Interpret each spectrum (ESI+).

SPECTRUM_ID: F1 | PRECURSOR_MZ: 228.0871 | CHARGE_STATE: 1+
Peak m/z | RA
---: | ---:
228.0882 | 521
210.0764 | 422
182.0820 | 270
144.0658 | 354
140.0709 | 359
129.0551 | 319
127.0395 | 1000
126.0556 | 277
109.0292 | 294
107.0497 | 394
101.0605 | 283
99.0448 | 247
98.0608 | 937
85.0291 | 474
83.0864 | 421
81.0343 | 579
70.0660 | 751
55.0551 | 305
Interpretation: Ion formula C10H14NO5+; adduct and structure open. Eluted at 3.3 min.
Fragment ions: 228.0882 precursor; 210.0764 C10H12NO4+; 182.0820 C9H12NO3+; 144.0658 C6H10NO3+; 140.0709 C7H10NO2+; 129.0551 C6H9O3+; 127.0395 C6H7O3+; 126.0556 C6H8NO2+; 109.0292 C6H5O2+; 107.0497 C7H7O+; 101.0605 C5H9O2+; 99.0448 C5H7O2+; 98.0608 C5H8NO+; 85.0291 C4H5O2+; 83.0864 C6H11+; 81.0343 C5H5O+; 70.0660 C4H8N+; 55.0551 C4H7+

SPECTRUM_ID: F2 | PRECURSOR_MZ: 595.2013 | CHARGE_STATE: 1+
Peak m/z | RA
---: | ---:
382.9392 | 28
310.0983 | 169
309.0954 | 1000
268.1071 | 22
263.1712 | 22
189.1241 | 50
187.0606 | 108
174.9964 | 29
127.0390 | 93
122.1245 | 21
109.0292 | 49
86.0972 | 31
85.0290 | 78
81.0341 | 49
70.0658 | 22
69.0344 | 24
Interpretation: Level 4: C31H24F2N8O3 | [M+H]+. Eluted at 3.4 min.
Fragment ions: 309.0954 C17H11F2N4+; 187.0606 C7H5N7+•; 127.0390 C6H7O3+; 85.0290 C4H5O2+

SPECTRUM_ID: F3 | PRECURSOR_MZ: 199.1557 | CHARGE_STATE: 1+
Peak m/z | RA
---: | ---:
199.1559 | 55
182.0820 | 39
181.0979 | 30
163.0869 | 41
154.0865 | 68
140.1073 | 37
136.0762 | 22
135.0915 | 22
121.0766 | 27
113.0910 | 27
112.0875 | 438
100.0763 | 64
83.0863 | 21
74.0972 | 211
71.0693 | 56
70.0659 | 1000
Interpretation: Ion formula C9H19N4O+; adduct and structure open. Eluted at 3.4 min.
Fragment ions: 199.1559 precursor; 112.0875 C5H10N3+; 100.0763 C5H10NO+; 74.0972 C4H12N+; 70.0659 C4H8N+

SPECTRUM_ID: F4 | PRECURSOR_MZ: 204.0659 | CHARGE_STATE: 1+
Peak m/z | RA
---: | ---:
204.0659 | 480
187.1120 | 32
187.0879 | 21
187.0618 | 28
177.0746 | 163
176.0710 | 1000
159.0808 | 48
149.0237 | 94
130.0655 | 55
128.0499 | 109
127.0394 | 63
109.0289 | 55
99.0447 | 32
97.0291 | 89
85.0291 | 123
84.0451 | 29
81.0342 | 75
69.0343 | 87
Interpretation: Ion formula C11H10NO3+; adduct and structure open. Eluted at 3.4 min.
Fragment ions: 204.0659 precursor; 176.0710 C10H10NO2+; 149.0237 C8H5O3+; 130.0655 C9H8N+; 128.0499 C9H6N+; 127.0394 C6H7O3+; 109.0289 C6H5O2+; 97.0291 C5H5O2+; 85.0291 C4H5O2+; 81.0342 C5H5O+; 69.0343 C4H5O+

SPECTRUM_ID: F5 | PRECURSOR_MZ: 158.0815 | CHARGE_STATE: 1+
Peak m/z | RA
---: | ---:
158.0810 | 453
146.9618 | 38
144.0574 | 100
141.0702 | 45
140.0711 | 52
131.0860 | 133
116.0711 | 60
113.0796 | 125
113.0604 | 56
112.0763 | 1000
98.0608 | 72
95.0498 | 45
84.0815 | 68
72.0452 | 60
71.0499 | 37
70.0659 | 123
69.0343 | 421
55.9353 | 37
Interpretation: Likely formula C7H11NO3 ([M+H]+, ion C7H12NO3+). Eluted at 3.4 min.
Structure candidates for C7H11NO3 [M+H]+, most likely first: 2-amino-4-oxohept-5-enoic acid, CC=CC(=O)CC(N)C(=O)O 0.19; 2-amino-5-methyl-4-oxohex-5-enoic acid, C=C(C)C(=O)CC(N)C(=O)O 0.13; not listed 0.68
Fragment ions: 158.0810 precursor; 140.0711 C7H10NO2+; 116.0711 C5H10NO2+; 113.0604 C6H9O2+; 112.0763 C6H10NO+; 98.0608 C5H8NO+; 95.0498 C6H7O+; 84.0815 C5H10N+; 72.0452 C3H6NO+; 70.0659 C4H8N+; 69.0343 C4H5O+

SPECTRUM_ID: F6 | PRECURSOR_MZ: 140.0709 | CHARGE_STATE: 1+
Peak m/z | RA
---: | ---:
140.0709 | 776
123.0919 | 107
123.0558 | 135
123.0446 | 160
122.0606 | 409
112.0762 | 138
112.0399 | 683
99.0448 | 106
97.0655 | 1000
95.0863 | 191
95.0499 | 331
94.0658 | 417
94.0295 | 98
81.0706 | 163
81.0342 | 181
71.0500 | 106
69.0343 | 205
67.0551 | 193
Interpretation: Ion formula C7H10NO2+; adduct and structure open. Eluted at 3.4 min.
Fragment ions: 140.0709 precursor; 123.0446 C7H7O2+; 122.0606 C7H8NO+; 112.0762 C6H10NO+; 112.0399 C5H6NO2+; 99.0448 C5H7O2+; 97.0655 C6H9O+; 95.0499 C6H7O+; 94.0658 C6H8N+; 94.0295 C5H4NO+; 81.0706 C6H9+; 81.0342 C5H5O+; 71.0500 C4H7O+; 69.0343 C4H5O+; 67.0551 C5H7+

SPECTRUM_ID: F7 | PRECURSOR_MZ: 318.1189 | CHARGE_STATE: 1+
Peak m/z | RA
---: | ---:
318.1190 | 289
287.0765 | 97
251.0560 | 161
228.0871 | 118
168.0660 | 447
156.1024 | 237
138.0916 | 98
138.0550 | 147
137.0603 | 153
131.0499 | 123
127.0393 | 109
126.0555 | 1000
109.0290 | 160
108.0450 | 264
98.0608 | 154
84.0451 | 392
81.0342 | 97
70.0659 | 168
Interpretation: Ion formula C13H20NO8+; adduct and structure open. Eluted at 3.4 min.
Fragment ions: 318.1190 precursor; 251.0560 C12H11O6+; 228.0871 C10H14NO5+; 168.0660 C8H10NO3+; 156.1024 C8H14NO2+; 138.0916 C8H12NO+; 138.0550 C7H8NO2+; 137.0603 C8H9O2+; 131.0499 C9H7O+; 127.0393 C6H7O3+; 126.0555 C6H8NO2+; 109.0290 C6H5O2+; 108.0450 C6H6NO+; 98.0608 C5H8NO+; 84.0451 C4H6NO+; 81.0342 C5H5O+; 70.0659 C4H8N+

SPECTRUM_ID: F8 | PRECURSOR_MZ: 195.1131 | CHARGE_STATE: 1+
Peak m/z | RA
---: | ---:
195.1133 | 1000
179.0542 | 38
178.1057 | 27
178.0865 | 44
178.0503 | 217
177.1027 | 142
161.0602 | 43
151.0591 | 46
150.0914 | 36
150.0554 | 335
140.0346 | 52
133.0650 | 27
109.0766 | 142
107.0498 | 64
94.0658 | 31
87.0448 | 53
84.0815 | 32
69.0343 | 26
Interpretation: Likely formula C10H14N2O2 ([M+H]+, ion C10H15N2O2+). Likely class: Carboxylic acids and derivatives. Eluted at 3.4 min.
Fragment ions: 195.1133 precursor; 178.0865 C10H12NO2+; 177.1027 C10H13N2O+; 150.0914 C9H12NO+; 150.0554 C8H8NO2+; 133.0650 C9H9O+; 109.0766 C6H9N2+; 107.0498 C7H7O+; 94.0658 C6H8N+; 87.0448 C4H7O2+; 84.0815 C5H10N+; 69.0343 C4H5O+

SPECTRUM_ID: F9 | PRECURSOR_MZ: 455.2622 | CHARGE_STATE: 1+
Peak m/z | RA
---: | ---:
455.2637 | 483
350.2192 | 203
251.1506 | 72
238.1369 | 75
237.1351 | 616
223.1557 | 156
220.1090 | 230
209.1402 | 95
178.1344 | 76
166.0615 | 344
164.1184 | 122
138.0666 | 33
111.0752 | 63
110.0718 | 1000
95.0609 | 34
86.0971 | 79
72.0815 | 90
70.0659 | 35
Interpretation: Likely formula C20H34N6O6 ([M+H]+, ion C20H35N6O6+). Likely class: Polypeptides. Eluted at 3.4 min.
Fragment ions: 455.2637 precursor; 251.1506 C11H23O6+; 220.1090 C11H14N3O2+; 178.1344 C10H16N3+; 166.0615 C7H8N3O2+; 164.1184 C9H14N3+; 110.0718 C5H8N3+; 86.0971 C5H12N+; 72.0815 C4H10N+

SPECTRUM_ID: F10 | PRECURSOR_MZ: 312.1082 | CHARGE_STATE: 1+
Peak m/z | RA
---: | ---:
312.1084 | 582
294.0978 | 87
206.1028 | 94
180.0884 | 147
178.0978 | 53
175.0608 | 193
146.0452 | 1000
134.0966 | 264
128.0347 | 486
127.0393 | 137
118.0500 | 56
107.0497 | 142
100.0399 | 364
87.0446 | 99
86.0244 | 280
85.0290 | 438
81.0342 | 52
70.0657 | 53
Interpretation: Likely formula C14H17NO7 ([M+H]+, ion C14H18NO7+). Eluted at 3.4 min.
Fragment ions: 312.1084 precursor; 180.0884 C6H14NO5+; 175.0608 C7H11O5+; 146.0452 C5H8NO4+; 134.0966 C9H12N+; 128.0347 C5H6NO3+; 127.0393 C6H7O3+; 118.0500 C4H8NO3+; 107.0497 C7H7O+; 100.0399 C4H6NO2+; 87.0446 C4H7O2+; 86.0244 C3H4NO2+; 85.0290 C4H5O2+; 81.0342 C5H5O+; 70.0657 C4H8N+

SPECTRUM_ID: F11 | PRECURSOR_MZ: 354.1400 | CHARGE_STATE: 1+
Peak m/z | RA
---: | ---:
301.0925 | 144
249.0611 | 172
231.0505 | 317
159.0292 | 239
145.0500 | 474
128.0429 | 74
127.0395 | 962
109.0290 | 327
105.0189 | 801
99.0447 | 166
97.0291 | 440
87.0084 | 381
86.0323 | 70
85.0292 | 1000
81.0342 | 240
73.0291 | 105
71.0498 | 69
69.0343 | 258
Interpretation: Likely formula C13H20O10 ([M+NH4]+, ion C13H24NO10+). Eluted at 3.5 min.
Fragment ions: 301.0925 C13H17O8+; 249.0611 C9H13O8+; 159.0292 C6H7O5+; 145.0500 C6H9O4+; 127.0395 C6H7O3+; 109.0290 C6H5O2+; 105.0189 C3H5O4+; 99.0447 C5H7O2+; 97.0291 C5H5O2+; 87.0084 C3H3O3+; 85.0292 C4H5O2+; 81.0342 C5H5O+; 73.0291 C3H5O2+; 71.0498 C4H7O+; 69.0343 C4H5O+

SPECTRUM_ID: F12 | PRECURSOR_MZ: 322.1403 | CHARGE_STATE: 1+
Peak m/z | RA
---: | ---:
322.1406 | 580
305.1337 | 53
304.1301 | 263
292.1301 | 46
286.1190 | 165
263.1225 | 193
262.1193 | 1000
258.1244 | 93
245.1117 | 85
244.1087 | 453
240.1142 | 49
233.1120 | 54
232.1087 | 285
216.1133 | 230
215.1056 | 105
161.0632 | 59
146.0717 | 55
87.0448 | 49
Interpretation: Likely formula C15H19N3O5 ([M+H]+, ion C15H20N3O5+). Eluted at 3.5 min.
Fragment ions: 322.1406 precursor; 304.1301 C15H18N3O4+; 292.1301 C14H18N3O4+; 262.1193 C13H16N3O3+; 258.1244 C14H16N3O2+; 244.1087 C13H14N3O2+; 240.1142 C14H14N3O+; 232.1087 C12H14N3O2+; 215.1056 C12H13N3O+•; 146.0717 C8H8N3+; 87.0448 C4H7O2+

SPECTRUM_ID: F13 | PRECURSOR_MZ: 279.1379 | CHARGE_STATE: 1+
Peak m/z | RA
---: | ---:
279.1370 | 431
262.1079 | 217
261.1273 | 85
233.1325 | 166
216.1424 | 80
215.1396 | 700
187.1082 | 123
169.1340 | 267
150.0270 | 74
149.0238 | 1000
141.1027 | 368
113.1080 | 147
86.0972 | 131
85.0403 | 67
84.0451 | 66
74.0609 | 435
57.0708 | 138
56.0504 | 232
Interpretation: Likely formula C11H22N2O4S ([M+H]+, ion C11H23N2O4S+). Likely class: Carboxylic acids and derivatives. Eluted at 3.5 min.
Structure candidates for C11H22N2O4S [M+H]+, most likely first: CCC(C)C(NC(=O)C(N)CCS(C)=O)C(=O)O (in silico) 0.06; CC(C)CC(NC(=O)C(N)CCS(C)=O)C(=O)O (in silico) 0.05; Ile-Met(O), CCC(C)C(N)C(=O)NC(CC[S+](C)[O-])C(=O)O 0.03; not listed 0.86
Fragment ions: 279.1370 precursor; 261.1273 C11H21N2O3S+; 233.1325 C10H21N2O2S+; 215.1396 C10H19N2O3+; 187.1082 C8H15N2O3+; 169.1340 C9H17N2O+; 149.0238 C8H5O3+; 141.1027 C7H13N2O+; 113.1080 C6H13N2+; 86.0972 C5H12N+; 85.0403 C3H5N2O+; 84.0451 C4H6NO+; 74.0609 C3H8NO+; 57.0708 C4H9+; 56.0504 C3H6N+

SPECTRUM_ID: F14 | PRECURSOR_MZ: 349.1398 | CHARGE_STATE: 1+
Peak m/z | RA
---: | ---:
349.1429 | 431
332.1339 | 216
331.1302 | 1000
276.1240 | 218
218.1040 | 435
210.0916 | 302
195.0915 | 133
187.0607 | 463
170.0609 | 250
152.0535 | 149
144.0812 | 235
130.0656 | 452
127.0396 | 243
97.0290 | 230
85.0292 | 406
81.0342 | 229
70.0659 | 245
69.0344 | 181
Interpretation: Likely formula C17H20N2O6 ([M+H]+, ion C17H21N2O6+). Eluted at 3.5 min.
Fragment ions: 349.1429 precursor; 331.1302 C17H19N2O5+; 276.1240 C15H18NO4+; 218.1040 C9H16NO5+; 210.0916 C14H12NO+; 187.0607 C8H11O5+; 170.0609 C11H8NO+; 144.0812 C10H10N+; 130.0656 C9H8N+; 127.0396 C6H7O3+; 97.0290 C5H5O2+; 85.0292 C4H5O2+; 81.0342 C5H5O+; 70.0659 C4H8N+; 69.0344 C4H5O+

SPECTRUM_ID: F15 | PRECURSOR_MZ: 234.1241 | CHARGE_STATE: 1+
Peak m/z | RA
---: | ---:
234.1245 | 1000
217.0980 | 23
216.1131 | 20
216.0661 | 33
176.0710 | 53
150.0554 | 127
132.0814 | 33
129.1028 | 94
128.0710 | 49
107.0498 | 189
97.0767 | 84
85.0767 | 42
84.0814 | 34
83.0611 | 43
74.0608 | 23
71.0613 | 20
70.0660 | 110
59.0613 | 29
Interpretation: Ion formula C12H16N3O2+; adduct and structure open. Eluted at 3.5 min.
Fragment ions: 234.1245 precursor; 217.0980 C12H13N2O2+; 176.0710 C10H10NO2+; 150.0554 C8H8NO2+; 132.0814 C9H10N+; 129.1028 C6H13N2O+; 128.0710 C6H10NO2+; 107.0498 C7H7O+; 97.0767 C5H9N2+; 85.0767 C4H9N2+; 84.0814 C5H10N+; 83.0611 C4H7N2+; 74.0608 C3H8NO+; 71.0613 C3H7N2+; 70.0660 C4H8N+; 59.0613 C2H7N2+

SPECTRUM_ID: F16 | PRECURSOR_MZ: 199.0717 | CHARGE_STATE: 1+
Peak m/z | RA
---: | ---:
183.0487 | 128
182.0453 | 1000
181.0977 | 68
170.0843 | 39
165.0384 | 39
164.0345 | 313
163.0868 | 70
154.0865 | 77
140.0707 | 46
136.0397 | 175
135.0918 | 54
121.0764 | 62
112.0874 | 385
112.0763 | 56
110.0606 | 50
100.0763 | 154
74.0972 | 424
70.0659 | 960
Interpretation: Ion formula C8H11N2O4+; adduct and structure open. Eluted at 3.5 min.
Fragment ions: 182.0453 C8H8NO4+; 164.0345 C8H6NO3+; 140.0707 C7H10NO2+; 136.0397 C7H6NO2+; 121.0764 C7H9N2+; 112.0763 C6H10NO+; 110.0606 C6H8NO+; 100.0763 C5H10NO+; 70.0659 C4H8N+

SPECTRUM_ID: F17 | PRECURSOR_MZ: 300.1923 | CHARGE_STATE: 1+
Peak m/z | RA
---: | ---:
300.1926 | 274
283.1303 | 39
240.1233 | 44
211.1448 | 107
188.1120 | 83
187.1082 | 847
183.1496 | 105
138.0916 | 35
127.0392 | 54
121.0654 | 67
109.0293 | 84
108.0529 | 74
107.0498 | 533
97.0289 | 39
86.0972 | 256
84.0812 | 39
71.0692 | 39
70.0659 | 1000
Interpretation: Likely formula C14H25N3O4 ([M+H]+, ion C14H26N3O4+). Eluted at 3.5 min.
Fragment ions: 300.1926 precursor; 211.1448 C11H19N2O2+; 187.1082 C8H15N2O3+; 183.1496 C10H19N2O+; 127.0392 C6H7O3+; 121.0654 C8H9O+; 109.0293 C6H5O2+; 107.0498 C7H7O+; 86.0972 C5H12N+; 70.0659 C4H8N+

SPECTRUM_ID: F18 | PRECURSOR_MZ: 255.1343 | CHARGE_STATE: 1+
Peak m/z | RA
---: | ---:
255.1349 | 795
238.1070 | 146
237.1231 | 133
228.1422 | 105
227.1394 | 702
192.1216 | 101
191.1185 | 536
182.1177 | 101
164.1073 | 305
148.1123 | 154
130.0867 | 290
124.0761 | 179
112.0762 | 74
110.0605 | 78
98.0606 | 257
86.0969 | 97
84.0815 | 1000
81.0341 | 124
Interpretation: Ion formula C12H19N2O4+; adduct and structure open. Likely class: Carboxylic acids and derivatives. Eluted at 3.5 min.
Fragment ions: 255.1349 precursor; 227.1394 C11H19N2O3+; 191.1185 C11H15N2O+; 182.1177 C10H16NO2+; 164.1073 C10H14NO+; 148.1123 C10H14N+; 130.0867 C6H12NO2+; 124.0761 C7H10NO+; 112.0762 C6H10NO+; 110.0605 C6H8NO+; 98.0606 C5H8NO+; 86.0969 C5H12N+; 84.0815 C5H10N+; 81.0341 C5H5O+

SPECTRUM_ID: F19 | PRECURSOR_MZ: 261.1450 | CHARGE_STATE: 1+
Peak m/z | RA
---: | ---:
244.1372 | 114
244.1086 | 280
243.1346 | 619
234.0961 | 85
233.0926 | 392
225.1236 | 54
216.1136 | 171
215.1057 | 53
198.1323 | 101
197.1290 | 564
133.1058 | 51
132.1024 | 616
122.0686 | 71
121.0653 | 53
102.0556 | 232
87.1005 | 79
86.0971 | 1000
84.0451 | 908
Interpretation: Likely formula C11H20N2O5 ([M+H]+, ion C11H21N2O5+). Likely class: Carboxylic acids and derivatives. Eluted at 3.6 min.
Structure candidates for C11H20N2O5 [M+H]+, most likely first: glutamylisoleucine, CCC(C)C(NC(=O)C(N)CCC(=O)O)C(=O)O 0.40; Glu-Leu, CC(C)CC(NC(=O)C(N)CCC(=O)O)C(=O)O 0.03; gamma-Glu-Ile, CCC(C)C(NC(=O)CCC(N)C(=O)O)C(=O)O 0.03; not listed 0.54
Fragment ions: 243.1346 C11H19N2O4+; 197.1290 C10H17N2O2+; 132.1024 C6H14NO2+; 121.0653 C8H9O+; 102.0556 C4H8NO2+; 86.0971 C5H12N+; 84.0451 C4H6NO+

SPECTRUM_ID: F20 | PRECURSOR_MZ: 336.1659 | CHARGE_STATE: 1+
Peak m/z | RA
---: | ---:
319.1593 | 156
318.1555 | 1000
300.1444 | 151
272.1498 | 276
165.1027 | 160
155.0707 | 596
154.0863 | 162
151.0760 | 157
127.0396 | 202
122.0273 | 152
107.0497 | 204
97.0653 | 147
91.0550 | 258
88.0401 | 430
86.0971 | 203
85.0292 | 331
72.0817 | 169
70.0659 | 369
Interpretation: Likely formula C14H25NO8 ([M+H]+, ion C14H26NO8+). Eluted at 3.6 min.
Fragment ions: 318.1555 C14H24NO7+; 272.1498 C13H22NO5+; 155.0707 C8H11O3+; 154.0863 C8H12NO2+; 151.0760 C9H11O2+; 127.0396 C6H7O3+; 107.0497 C7H7O+; 97.0653 C6H9O+; 91.0550 C7H7+; 88.0401 C3H6NO2+; 86.0971 C5H12N+; 85.0292 C4H5O2+; 72.0817 C4H10N+; 70.0659 C4H8N+

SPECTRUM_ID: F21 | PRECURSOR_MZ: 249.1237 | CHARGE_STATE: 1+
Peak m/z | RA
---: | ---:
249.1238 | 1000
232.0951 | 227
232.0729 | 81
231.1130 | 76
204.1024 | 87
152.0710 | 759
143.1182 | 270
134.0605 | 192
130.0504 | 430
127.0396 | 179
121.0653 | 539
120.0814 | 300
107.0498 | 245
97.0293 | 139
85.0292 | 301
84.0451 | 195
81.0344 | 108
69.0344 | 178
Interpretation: Best ion formula, uncertain: C13H17N2O3+. Eluted at 3.6 min.
Fragment ions: 249.1238 precursor; 204.1024 C12H14NO2+; 152.0710 C8H10NO2+; 134.0605 C8H8NO+; 130.0504 C5H8NO3+; 127.0396 C6H7O3+; 121.0653 C8H9O+; 120.0814 C8H10N+; 107.0498 C7H7O+; 97.0293 C5H5O2+; 85.0292 C4H5O2+; 84.0451 C4H6NO+; 81.0344 C5H5O+; 69.0344 C4H5O+

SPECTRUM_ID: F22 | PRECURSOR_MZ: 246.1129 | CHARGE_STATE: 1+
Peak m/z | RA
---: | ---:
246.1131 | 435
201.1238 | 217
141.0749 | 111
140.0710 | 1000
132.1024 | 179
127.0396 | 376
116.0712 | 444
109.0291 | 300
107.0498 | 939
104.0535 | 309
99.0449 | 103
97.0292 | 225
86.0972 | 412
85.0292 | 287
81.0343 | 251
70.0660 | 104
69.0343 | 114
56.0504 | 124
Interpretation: Ion formula C14H16NO3+; adduct and structure open. Eluted at 3.6 min.
Fragment ions: 246.1131 precursor; 140.0710 C7H10NO2+; 127.0396 C6H7O3+; 116.0712 C5H10NO2+; 109.0291 C6H5O2+; 107.0498 C7H7O+; 99.0449 C5H7O2+; 97.0292 C5H5O2+; 85.0292 C4H5O2+; 81.0343 C5H5O+; 70.0660 C4H8N+; 69.0343 C4H5O+; 56.0504 C3H6N+

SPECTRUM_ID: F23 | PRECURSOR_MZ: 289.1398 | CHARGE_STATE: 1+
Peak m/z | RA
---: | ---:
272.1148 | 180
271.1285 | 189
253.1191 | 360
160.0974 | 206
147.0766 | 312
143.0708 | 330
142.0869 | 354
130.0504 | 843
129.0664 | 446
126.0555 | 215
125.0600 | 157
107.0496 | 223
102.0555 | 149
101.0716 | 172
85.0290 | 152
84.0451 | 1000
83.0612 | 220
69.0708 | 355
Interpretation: Likely formula C12H20N2O6 ([M+H]+, ion C12H21N2O6+). Likely class: Carboxylic acids and derivatives. Eluted at 3.6 min.
Structure candidates for C12H20N2O6 [M+H]+, most likely first: 7-[(4-amino-1-carboxy-4-oxobutyl)amino]-7-oxoheptanoic acid, NC(=O)CCC(NC(=O)CCCCCC(=O)O)C(=O)O (in silico) 0.12; not listed 0.88
Fragment ions: 272.1148 C12H18NO6+; 253.1191 C12H17N2O4+; 160.0974 C7H14NO3+; 147.0766 C5H11N2O3+; 143.0708 C7H11O3+; 142.0869 C7H12NO2+; 130.0504 C5H8NO3+; 129.0664 C5H9N2O2+; 126.0555 C6H8NO2+; 125.0600 C7H9O2+; 107.0496 C7H7O+; 102.0555 C4H8NO2+; 101.0716 C4H9N2O+; 85.0290 C4H5O2+; 84.0451 C4H6NO+; 83.0612 C4H7N2+; 69.0708 C5H9+

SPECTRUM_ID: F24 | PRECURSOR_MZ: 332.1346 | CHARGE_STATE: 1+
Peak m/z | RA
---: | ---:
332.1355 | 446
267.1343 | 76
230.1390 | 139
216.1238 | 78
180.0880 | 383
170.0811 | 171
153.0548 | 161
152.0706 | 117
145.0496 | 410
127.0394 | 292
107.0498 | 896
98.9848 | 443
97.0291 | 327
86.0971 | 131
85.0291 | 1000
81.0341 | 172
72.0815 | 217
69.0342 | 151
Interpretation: Ion formula C14H22NO8+; adduct and structure open. Likely class: Organooxygen compounds. Eluted at 3.6 min.
Fragment ions: 332.1355 precursor; 230.1390 C11H20NO4+; 216.1238 C10H18NO4+; 180.0880 C6H14NO5+; 170.0811 C8H12NO3+; 153.0548 C8H9O3+; 152.0706 C8H10NO2+; 145.0496 C6H9O4+; 127.0394 C6H7O3+; 107.0498 C7H7O+; 97.0291 C5H5O2+; 85.0291 C4H5O2+; 81.0341 C5H5O+; 69.0342 C4H5O+

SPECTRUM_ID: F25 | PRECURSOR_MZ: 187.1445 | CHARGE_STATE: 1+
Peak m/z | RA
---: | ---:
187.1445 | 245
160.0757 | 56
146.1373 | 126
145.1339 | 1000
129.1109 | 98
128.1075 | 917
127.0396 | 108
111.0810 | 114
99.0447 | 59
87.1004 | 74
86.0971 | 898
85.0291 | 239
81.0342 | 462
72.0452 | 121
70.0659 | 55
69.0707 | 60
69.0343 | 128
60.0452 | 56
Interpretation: Likely formula C9H18N2O2 ([M+H]+, ion C9H19N2O2+). Likely class: Carboxylic acids and derivatives. Eluted at 3.6 min.
Structure candidates for C9H18N2O2 [M+H]+, most likely first: N-(5-acetamidopentyl)acetamide, CC(=O)NCCCCCNC(C)=O 0.30; not listed 0.70
Fragment ions: 187.1445 precursor; 145.1339 C7H17N2O+; 128.1075 C7H14NO+; 111.0810 C7H11O+; 99.0447 C5H7O2+; 86.0971 C5H12N+; 85.0291 C4H5O2+; 81.0342 C5H5O+; 72.0452 C3H6NO+; 70.0659 C4H8N+; 69.0707 C5H9+; 69.0343 C4H5O+; 60.0452 C2H6NO+

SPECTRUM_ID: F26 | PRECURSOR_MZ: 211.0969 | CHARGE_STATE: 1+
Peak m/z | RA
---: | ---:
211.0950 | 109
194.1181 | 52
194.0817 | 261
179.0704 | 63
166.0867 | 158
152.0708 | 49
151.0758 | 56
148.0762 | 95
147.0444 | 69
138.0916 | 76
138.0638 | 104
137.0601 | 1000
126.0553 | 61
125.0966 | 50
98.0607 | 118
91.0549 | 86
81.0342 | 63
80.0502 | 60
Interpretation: Likely formula C11H14O4 ([M+H]+, ion C11H15O4+). Eluted at 3.6 min.
Structure candidates for C11H14O4 [M+H]+, most likely first: COC(=O)CCc1ccc(O)c(OC)c1 0.14; not listed 0.86
Fragment ions: 179.0704 C10H11O3+; 151.0758 C9H11O2+; 147.0444 C9H7O2+; 137.0601 C8H9O2+; 125.0966 C8H13O+; 91.0549 C7H7+; 81.0342 C5H5O+

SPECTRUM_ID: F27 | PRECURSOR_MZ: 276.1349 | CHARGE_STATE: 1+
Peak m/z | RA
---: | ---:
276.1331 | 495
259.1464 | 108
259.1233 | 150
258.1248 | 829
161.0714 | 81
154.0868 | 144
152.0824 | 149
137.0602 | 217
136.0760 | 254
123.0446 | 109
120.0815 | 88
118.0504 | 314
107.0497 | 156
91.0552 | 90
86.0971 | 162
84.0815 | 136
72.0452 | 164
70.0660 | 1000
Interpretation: Best ion formula, uncertain: C14H18N3O3+. Eluted at 3.6 min.
Fragment ions: 276.1331 precursor; 258.1248 C14H16N3O2+; 161.0714 C9H9N2O+; 154.0868 C8H12NO2+; 152.0824 C7H10N3O+; 137.0602 C8H9O2+; 136.0760 C8H10NO+; 123.0446 C7H7O2+; 120.0815 C8H10N+; 118.0504 C4H8NO3+; 107.0497 C7H7O+; 91.0552 C7H7+; 86.0971 C5H12N+; 84.0815 C5H10N+; 72.0452 C3H6NO+; 70.0660 C4H8N+

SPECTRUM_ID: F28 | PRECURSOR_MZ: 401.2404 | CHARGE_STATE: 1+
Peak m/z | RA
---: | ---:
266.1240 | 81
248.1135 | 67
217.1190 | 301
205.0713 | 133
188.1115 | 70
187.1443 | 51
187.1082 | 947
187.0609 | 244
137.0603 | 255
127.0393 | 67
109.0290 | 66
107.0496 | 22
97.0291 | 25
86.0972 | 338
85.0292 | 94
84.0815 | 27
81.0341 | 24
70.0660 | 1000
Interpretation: Likely formula C18H32N4O6 ([M+H]+, ion C18H33N4O6+). Likely class: Polypeptides. Eluted at 3.6 min.
Fragment ions: 248.1135 C10H18NO6+; 217.1190 C9H17N2O4+; 205.0713 C8H13O6+; 187.1443 C9H19N2O2+; 187.1082 C8H15N2O3+; 187.0609 C8H11O5+; 137.0603 C8H9O2+; 127.0393 C6H7O3+; 109.0290 C6H5O2+; 86.0972 C5H12N+; 85.0292 C4H5O2+; 70.0660 C4H8N+

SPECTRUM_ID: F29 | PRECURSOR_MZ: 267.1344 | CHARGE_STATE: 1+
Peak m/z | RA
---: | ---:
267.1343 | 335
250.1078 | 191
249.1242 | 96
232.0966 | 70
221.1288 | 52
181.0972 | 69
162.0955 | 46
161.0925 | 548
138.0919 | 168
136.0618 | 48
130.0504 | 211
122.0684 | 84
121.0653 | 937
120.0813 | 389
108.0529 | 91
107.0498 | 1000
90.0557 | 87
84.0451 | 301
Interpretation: Likely formula C13H18N2O4 ([M+H]+, ion C13H19N2O4+). Likely class: Carboxylic acids and derivatives. Eluted at 3.6 min.
Fragment ions: 267.1343 precursor; 250.1078 C13H16NO4+; 249.1242 C13H17N2O3+; 221.1288 C12H17N2O2+; 181.0972 C9H13N2O2+; 161.0925 C6H13N2O3+; 138.0919 C8H12NO+; 136.0618 C4H10NO4+; 130.0504 C5H8NO3+; 121.0653 C8H9O+; 120.0813 C8H10N+; 107.0498 C7H7O+; 90.0557 C3H8NO2+; 84.0451 C4H6NO+

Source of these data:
Source: Cyrtopodium glutiniferum
Instrument: Q Exactive Plus
Preparation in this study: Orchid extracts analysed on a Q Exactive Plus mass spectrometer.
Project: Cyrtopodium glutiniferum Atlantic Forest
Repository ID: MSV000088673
